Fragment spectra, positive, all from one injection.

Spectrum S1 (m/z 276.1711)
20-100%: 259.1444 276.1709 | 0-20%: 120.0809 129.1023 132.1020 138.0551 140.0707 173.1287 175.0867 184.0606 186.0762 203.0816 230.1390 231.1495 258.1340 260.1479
C15H22N3O2+; most likely C15H21N3O2 as [M+H]+. No structure assigned. Class: Carboxylic acids and derivatives. (p = 0.71). Elutes at 36 s.
Peak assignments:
  276.1709 precursor
  259.1444 C15H19N2O2+ (loss of NH3)
  231.1495 C14H19N2O+ (loss of CH3NO)
  203.0816 C11H11N2O2+ (loss of C4H11N)
  175.0867 C10H11N2O+
  138.0551 C7H8NO2+
  129.1023 C6H13N2O+
  120.0809 C8H10N+
Ranked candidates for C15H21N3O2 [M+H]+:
  0.39 3-(4-aminobutyl)-6-benzylpiperazine-2,5-dione, NCCCCC1NC(=O)C(Cc2ccccc2)NC1=O
  0.61 not listed

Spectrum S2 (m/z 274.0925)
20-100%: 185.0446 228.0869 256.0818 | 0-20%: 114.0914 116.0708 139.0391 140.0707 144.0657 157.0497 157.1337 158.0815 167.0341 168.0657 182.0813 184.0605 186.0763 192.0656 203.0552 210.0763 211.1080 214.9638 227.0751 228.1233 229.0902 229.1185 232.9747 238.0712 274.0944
C11H16NO7+; most likely C11H15NO7 as [M+H]+. No structure assigned. Class: Carboxylic acids and derivatives. (p = 0.86). Elutes at 41 s.
Peak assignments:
  274.0944 precursor
  256.0818 C11H14NO6+ (loss of H2O)
  238.0712 C11H12NO5+ (loss of 2 H2O)
  228.0869 C10H14NO5+ (loss of CH2O2)
  210.0763 C10H12NO4+ (loss of CH2O2 + H2O)
  203.0552 C8H11O6+ (loss of C3H5NO)
  192.0656 C10H10NO3+ (loss of CH6O4)
  186.0763 C8H12NO4+ (loss of C3H4O3)
  185.0446 C8H9O5+ (loss of C3H7NO2)
  184.0605 C8H10NO4+ (loss of C3H6O3)
  182.0813 C9H12NO3+ (loss of C2H4O4)
  167.0341 C8H7O4+
  158.0815 C7H12NO3+
  157.0497 C7H9O4+
  144.0657 C6H10NO3+
  140.0707 C7H10NO2+
  139.0391 C7H7O3+
  116.0708 C5H10NO2+
  114.0914 C6H12NO+

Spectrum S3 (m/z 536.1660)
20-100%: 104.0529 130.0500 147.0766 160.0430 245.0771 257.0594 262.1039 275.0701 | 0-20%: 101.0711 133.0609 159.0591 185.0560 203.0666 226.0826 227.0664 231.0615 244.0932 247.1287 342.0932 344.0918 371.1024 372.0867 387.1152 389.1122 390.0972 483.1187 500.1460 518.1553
C19H30N5O11S+; most likely C19H29N5O11S as [M+H]+. No structure assigned. Class: Polypeptides. (p = 0.98). Elutes at 46 s.
Peak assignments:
  518.1553 C19H28N5O10S+ (loss of H2O)
  500.1460 C19H26N5O9S+ (loss of 2 H2O)
  483.1187 C19H23N4O9S+ (loss of 2 H2O + NH3)
  390.0972 C14H20N3O8S+
  387.1152 C14H19N4O9+
  372.0867 C14H18N3O7S+
  344.0918 C13H18N3O6S+
  342.0932 C13H16N3O8+
  262.1039 C9H16N3O6+
  247.1287 C10H19N2O5+
  245.0771 C9H13N2O6+
  244.0932 C9H14N3O5+
  231.0615 C8H11N2O6+
  227.0664 C9H11N2O5+
  226.0826 C9H12N3O4+
  203.0666 C7H11N2O5+
  185.0560 C7H9N2O4+
  160.0430 C6H10NO2S+
  159.0591 C6H11N2OS+
  147.0766 C5H11N2O3+
  133.0609 C4H9N2O3+
  130.0500 C5H8NO3+
  104.0529 C4H10NS+
  101.0711 C4H9N2O+

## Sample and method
Sample origin: Streptomyces sp. BK042
Acquired on: Q Exactive
Preparation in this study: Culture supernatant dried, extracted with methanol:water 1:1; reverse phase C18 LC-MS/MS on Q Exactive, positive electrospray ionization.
Extract: methanol-water (1:1)
Material: culture supernatant
Strain: Streptomyces sp. BK042
Method: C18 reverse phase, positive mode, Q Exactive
Medium: R2A
Project: Populus trees 153 microbial isolates
Accession: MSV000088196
